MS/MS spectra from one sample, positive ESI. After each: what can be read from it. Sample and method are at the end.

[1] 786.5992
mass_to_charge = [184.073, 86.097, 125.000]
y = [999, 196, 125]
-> Lipid: PC 36:2 (C44H84NO8P, [M+H]+). RT 747 s.
Peak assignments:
- m/z 86.097 C5H12N+
- m/z 125.000 C2H6O4P+
- m/z 184.073 C5H15NO4P+

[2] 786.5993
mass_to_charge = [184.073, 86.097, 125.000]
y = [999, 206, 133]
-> Level 3: PC 36:2 | C44H84NO8P | [M+H]+. RT 760 s.
Peak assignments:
- m/z 86.097 C5H12N+
- m/z 125.000 C2H6O4P+
- m/z 184.073 C5H15NO4P+

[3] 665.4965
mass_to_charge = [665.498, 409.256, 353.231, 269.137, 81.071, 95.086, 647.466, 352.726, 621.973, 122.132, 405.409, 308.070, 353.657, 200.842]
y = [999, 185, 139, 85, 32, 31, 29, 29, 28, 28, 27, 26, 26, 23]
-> No confident match or formula. RT 766 s.

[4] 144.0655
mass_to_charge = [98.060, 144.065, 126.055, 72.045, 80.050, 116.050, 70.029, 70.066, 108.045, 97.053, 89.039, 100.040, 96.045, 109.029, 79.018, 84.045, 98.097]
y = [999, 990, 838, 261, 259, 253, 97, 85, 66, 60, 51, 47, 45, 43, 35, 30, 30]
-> Composition C6H10NO3+; not identified further. RT 736 s.
Peak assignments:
- m/z 70.029 C3H4NO+ (loss of C3H6O2)
- m/z 70.066 C4H8N+ (loss of C2H2O3)
- m/z 72.045 C3H6NO+ (loss of C3H4O2)
- m/z 80.050 C5H6N+ (loss of CH2O2 + H2O)
- m/z 96.045 C5H6NO+ (loss of CH4O2)
- m/z 98.060 C5H8NO+ (loss of CH2O2)
- m/z 100.040 C4H6NO2+ (loss of C2H4O)
- m/z 108.045 C6H6NO+ (loss of 2 H2O)
- m/z 109.029 C6H5O2+ (loss of H2O + NH3)
- m/z 126.055 C6H8NO2+ (loss of H2O)
- m/z 144.065 precursor

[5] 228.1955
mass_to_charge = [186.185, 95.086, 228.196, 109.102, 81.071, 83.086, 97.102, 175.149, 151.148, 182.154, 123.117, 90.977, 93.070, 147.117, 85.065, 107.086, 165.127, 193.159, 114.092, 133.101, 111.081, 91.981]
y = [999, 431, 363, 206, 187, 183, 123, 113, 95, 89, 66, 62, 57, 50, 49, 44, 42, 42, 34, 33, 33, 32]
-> Likely formula C13H25NO2 ([M+H]+, ion C13H26NO2+). RT 773 s.
Peak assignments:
- m/z 81.071 C6H9+
- m/z 83.086 C6H11+
- m/z 85.065 C5H9O+
- m/z 93.070 C7H9+
- m/z 95.086 C7H11+
- m/z 97.102 C7H13+
- m/z 107.086 C8H11+
- m/z 109.102 C8H13+
- m/z 123.117 C9H15+
- m/z 147.117 C11H15+ (loss of C2H11NO2)
- m/z 151.148 C11H19+ (loss of C2H7NO2)
- m/z 165.127 C11H17O+ (loss of C2H9NO)
- m/z 175.149 C13H19+ (loss of 2 H2O + NH3)
- m/z 182.154 C11H20NO+ (loss of C2H6O)
- m/z 186.185 C11H24NO+ (loss of C2H2O)
- m/z 193.159 C13H21O+ (loss of H2O + NH3)
- m/z 228.196 precursor
Ranked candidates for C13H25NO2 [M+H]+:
- N-(9-methyl-8-oxodecyl)acetamide, CC(=O)NCCCCCCCC(=O)C(C)C 0.14
- N-(10-oxoundecyl)acetamide, CC(=O)CCCCCCCCCNC(C)=O 0.13
- CCCC(O)CC1CCCC(CC(C)=O)N1 0.12
- N-(8-oxoundecyl)acetamide, CCCC(=O)CCCCCCCNC(C)=O 0.04
- something else 0.57

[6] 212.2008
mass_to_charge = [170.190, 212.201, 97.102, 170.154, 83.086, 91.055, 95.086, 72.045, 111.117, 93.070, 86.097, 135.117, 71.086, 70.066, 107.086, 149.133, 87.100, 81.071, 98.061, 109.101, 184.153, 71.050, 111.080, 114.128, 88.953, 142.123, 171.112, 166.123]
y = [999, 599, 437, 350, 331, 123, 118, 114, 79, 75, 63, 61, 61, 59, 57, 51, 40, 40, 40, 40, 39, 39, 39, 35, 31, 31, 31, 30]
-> Likely formula C13H25NO ([M+H]+, ion C13H26NO+). RT 730 s.
Peak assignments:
- m/z 70.066 C4H8N+
- m/z 71.086 C5H11+
- m/z 72.045 C3H6NO+
- m/z 81.071 C6H9+
- m/z 83.086 C6H11+
- m/z 86.097 C5H12N+
- m/z 91.055 C7H7+
- m/z 93.070 C7H9+
- m/z 95.086 C7H11+
- m/z 97.102 C7H13+
- m/z 107.086 C8H11+
- m/z 111.117 C8H15+
- m/z 135.117 C10H15+ (loss of C3H11NO)
- m/z 149.133 C11H17+ (loss of C2H9NO)
- m/z 170.154 C10H20NO+ (loss of C3H6)
- m/z 170.190 C11H24N+ (loss of C2H2O)
- m/z 212.201 precursor
Ranked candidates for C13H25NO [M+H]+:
- N-undec-10-enylacetamide, C=CCCCCCCCCCNC(C)=O 0.15
- something else 0.85

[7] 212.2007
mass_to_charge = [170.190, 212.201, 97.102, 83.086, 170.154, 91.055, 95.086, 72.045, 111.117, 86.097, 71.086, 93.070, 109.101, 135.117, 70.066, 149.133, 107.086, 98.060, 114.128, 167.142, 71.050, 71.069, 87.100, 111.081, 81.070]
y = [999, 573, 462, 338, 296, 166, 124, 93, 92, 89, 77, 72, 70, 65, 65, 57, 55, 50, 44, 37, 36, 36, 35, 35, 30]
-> Likely formula C13H25NO ([M+H]+, ion C13H26NO+). RT 756 s.
Peak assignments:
- m/z 70.066 C4H8N+
- m/z 71.086 C5H11+
- m/z 72.045 C3H6NO+
- m/z 83.086 C6H11+
- m/z 86.097 C5H12N+
- m/z 91.055 C7H7+
- m/z 93.070 C7H9+
- m/z 95.086 C7H11+
- m/z 97.102 C7H13+
- m/z 98.060 C5H8NO+
- m/z 107.086 C8H11+
- m/z 109.101 C8H13+
- m/z 111.117 C8H15+
- m/z 114.128 C7H16N+ (loss of C6H10O)
- m/z 135.117 C10H15+ (loss of C3H11NO)
- m/z 149.133 C11H17+ (loss of C2H9NO)
- m/z 170.154 C10H20NO+ (loss of C3H6)
- m/z 170.190 C11H24N+ (loss of C2H2O)
- m/z 212.201 precursor
Ranked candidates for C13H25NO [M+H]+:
- N-undec-10-enylacetamide, C=CCCCCCCCCCNC(C)=O 0.15
- something else 0.85

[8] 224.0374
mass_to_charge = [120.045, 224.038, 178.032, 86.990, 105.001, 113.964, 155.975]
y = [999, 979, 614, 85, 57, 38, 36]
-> Level 2: Dihydroaeruginoic acid | C10H9NO3S | [M+H]+ | O=C(O)C1CSC(c2ccccc2O)=N1. (Organic acids and derivatives / Carboxylic acids and derivatives). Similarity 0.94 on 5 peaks. RT 752 s.
Peak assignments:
- m/z 86.990 C3H3OS+
- m/z 105.001 C3H5O2S+
- m/z 120.045 C7H6NO+
- m/z 178.032 C9H8NOS+ (loss of CH2O2)
- m/z 224.038 precursor

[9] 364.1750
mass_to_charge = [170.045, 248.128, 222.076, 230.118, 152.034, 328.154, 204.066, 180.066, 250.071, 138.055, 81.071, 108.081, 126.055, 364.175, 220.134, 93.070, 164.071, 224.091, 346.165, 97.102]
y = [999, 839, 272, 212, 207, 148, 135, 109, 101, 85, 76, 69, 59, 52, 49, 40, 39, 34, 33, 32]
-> Likely formula C19H25NO6 ([M+H]+, ion C19H26NO6+). RT 770 s.
Peak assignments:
- m/z 81.071 C6H9+
- m/z 93.070 C7H9+
- m/z 108.081 C7H10N+
- m/z 126.055 C6H8NO2+
- m/z 138.055 C7H8NO2+
- m/z 152.034 C7H6NO3+
- m/z 170.045 C7H8NO4+
- m/z 180.066 C9H10NO3+
- m/z 204.066 C11H10NO3+
- m/z 220.134 C13H18NO2+
- m/z 222.076 C11H12NO4+
- m/z 230.118 C14H16NO2+
- m/z 248.128 C14H18NO3+
- m/z 250.071 C12H12NO5+
- m/z 364.175 precursor

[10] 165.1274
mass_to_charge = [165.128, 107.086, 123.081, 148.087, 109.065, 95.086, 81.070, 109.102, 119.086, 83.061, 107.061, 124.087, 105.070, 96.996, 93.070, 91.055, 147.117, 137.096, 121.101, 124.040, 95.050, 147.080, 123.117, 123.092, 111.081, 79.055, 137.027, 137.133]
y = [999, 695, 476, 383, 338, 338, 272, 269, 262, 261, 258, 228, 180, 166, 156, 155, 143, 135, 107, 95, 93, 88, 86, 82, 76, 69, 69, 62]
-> Composition C11H17O+; not identified further. RT 759 s.
Peak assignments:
- m/z 79.055 C6H7+ (loss of C5H10O)
- m/z 81.070 C6H9+ (loss of C5H8O)
- m/z 91.055 C7H7+ (loss of C4H10O)
- m/z 93.070 C7H9+ (loss of C4H8O)
- m/z 95.050 C6H7O+ (loss of C5H10)
- m/z 95.086 C7H11+ (loss of C4H6O)
- m/z 105.070 C8H9+ (loss of C3H8O)
- m/z 107.086 C8H11+ (loss of C3H6O)
- m/z 109.065 C7H9O+ (loss of C4H8)
- m/z 109.102 C8H13+ (loss of C3H4O)
- m/z 111.081 C7H11O+ (loss of C4H6)
- m/z 119.086 C9H11+ (loss of C2H6O)
- m/z 121.101 C9H13+ (loss of C2H4O)
- m/z 123.081 C8H11O+ (loss of C3H6)
- m/z 123.117 C9H15+ (loss of C2H2O)
- m/z 137.096 C9H13O+ (loss of C2H4)
- m/z 137.133 C10H17+ (loss of CO)
- m/z 147.117 C11H15+ (loss of H2O)
- m/z 165.128 precursor

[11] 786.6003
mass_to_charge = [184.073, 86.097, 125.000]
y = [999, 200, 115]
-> phosphatidylcholine; PC 36:2; C44H84NO8P; [M+H]+. RT 735 s.
Peak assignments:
- m/z 86.097 C5H12N+
- m/z 125.000 C2H6O4P+
- m/z 184.073 C5H15NO4P+

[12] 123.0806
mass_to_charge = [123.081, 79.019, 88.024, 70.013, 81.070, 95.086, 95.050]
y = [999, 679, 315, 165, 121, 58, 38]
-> Likely formula C8H10O ([M+H]+, ion C8H11O+). RT 740 s.
Peak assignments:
- m/z 79.019 C5H3O+ (loss of C3H8)
- m/z 81.070 C6H9+ (loss of C2H2O)
- m/z 95.050 C6H7O+ (loss of C2H4)
- m/z 95.086 C7H11+ (loss of CO)
- m/z 123.081 precursor

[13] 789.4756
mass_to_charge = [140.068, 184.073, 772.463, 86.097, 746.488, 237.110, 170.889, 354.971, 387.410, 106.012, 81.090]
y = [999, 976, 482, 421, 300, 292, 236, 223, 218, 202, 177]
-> Not annotated. RT 769 s.

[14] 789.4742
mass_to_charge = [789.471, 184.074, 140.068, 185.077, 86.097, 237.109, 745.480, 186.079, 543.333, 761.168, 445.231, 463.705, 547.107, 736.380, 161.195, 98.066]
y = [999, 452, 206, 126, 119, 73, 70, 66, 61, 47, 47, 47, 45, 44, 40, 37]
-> Unknown. RT 764 s.

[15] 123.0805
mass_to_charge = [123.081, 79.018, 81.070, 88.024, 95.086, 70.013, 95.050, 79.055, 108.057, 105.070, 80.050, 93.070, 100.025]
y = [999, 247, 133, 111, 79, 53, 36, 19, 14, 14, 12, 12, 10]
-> Composition C8H11O+; not identified further. May be an in-source fragment. RT 765 s.
Peak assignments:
- m/z 79.018 C5H3O+ (loss of C3H8)
- m/z 79.055 C6H7+ (loss of C2H4O)
- m/z 81.070 C6H9+ (loss of C2H2O)
- m/z 93.070 C7H9+ (loss of CH2O)
- m/z 95.050 C6H7O+ (loss of C2H4)
- m/z 95.086 C7H11+ (loss of CO)
- m/z 105.070 C8H9+ (loss of H2O)
- m/z 123.081 precursor

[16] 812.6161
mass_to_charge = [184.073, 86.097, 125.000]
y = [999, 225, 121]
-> PC 38:3, C46H86NO8P, [M+H]+; phosphatidylcholine by its class-specific fragments. RT 747 s.
Peak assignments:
- m/z 86.097 C5H12N+
- m/z 125.000 C2H6O4P+
- m/z 184.073 C5H15NO4P+

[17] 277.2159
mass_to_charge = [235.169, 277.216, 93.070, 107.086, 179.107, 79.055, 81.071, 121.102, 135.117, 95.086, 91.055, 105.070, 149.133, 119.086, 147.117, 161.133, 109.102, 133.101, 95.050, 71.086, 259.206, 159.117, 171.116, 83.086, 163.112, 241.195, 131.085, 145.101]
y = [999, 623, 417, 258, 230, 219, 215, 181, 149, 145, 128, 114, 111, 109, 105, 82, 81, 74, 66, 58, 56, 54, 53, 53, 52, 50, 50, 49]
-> Composition C18H29O2+; not identified further. May be an in-source fragment. RT 740 s.
Peak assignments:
- m/z 71.086 C5H11+
- m/z 79.055 C6H7+
- m/z 81.071 C6H9+
- m/z 83.086 C6H11+
- m/z 91.055 C7H7+
- m/z 93.070 C7H9+
- m/z 95.050 C6H7O+
- m/z 95.086 C7H11+
- m/z 105.070 C8H9+
- m/z 107.086 C8H11+
- m/z 109.102 C8H13+
- m/z 119.086 C9H11+
- m/z 121.102 C9H13+
- m/z 131.085 C10H11+
- m/z 133.101 C10H13+
- m/z 135.117 C10H15+
- m/z 145.101 C11H13+
- m/z 147.117 C11H15+
- m/z 149.133 C11H17+
- m/z 159.117 C12H15+
- m/z 161.133 C12H17+
- m/z 163.112 C11H15O+
- m/z 179.107 C11H15O2+ (loss of C7H14)
- m/z 235.169 C15H23O2+ (loss of C3H6)
- m/z 241.195 C18H25+ (loss of 2 H2O)
- m/z 259.206 C18H27O+ (loss of H2O)
- m/z 277.216 precursor

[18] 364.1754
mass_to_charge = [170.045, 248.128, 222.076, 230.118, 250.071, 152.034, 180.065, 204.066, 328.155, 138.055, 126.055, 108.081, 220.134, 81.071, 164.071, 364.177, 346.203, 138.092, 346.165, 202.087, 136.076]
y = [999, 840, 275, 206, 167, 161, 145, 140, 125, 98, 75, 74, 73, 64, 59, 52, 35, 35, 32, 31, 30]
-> Likely formula C19H25NO6 ([M+H]+, ion C19H26NO6+). RT 746 s.
Peak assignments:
- m/z 81.071 C6H9+
- m/z 108.081 C7H10N+
- m/z 126.055 C6H8NO2+
- m/z 138.055 C7H8NO2+
- m/z 152.034 C7H6NO3+
- m/z 164.071 C9H10NO2+
- m/z 170.045 C7H8NO4+
- m/z 180.065 C9H10NO3+
- m/z 204.066 C11H10NO3+
- m/z 220.134 C13H18NO2+
- m/z 222.076 C11H12NO4+
- m/z 230.118 C14H16NO2+
- m/z 248.128 C14H18NO3+
- m/z 250.071 C12H12NO5+
- m/z 328.155 C19H22NO4+ (loss of 2 H2O)
- m/z 364.177 precursor

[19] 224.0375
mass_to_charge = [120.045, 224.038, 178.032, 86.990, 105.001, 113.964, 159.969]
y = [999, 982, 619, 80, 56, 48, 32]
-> [M+H]+ of Dihydroaeruginoic acid (C10H9NO3S); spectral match. O=C(O)C1CSC(c2ccccc2O)=N1. Belongs to Carboxylic acids and derivatives. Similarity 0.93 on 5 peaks. RT 777 s.
Peak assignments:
- m/z 86.990 C3H3OS+
- m/z 105.001 C3H5O2S+
- m/z 120.045 C7H6NO+
- m/z 178.032 C9H8NOS+ (loss of CH2O2)
- m/z 224.038 precursor

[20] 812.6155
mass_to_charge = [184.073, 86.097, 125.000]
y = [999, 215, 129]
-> Lipid: PC 38:3 (C46H86NO8P, [M+H]+). Only the total of carbons and double bonds is known. RT 762 s.
Peak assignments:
- m/z 86.097 C5H12N+
- m/z 125.000 C2H6O4P+
- m/z 184.073 C5H15NO4P+

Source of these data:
Instrument: Q Exactive
Study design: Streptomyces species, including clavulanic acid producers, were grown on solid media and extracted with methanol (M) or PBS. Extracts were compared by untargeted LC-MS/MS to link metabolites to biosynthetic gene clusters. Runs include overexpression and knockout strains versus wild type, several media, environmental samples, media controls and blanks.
Extract: methanol
Run type: medium control
Project: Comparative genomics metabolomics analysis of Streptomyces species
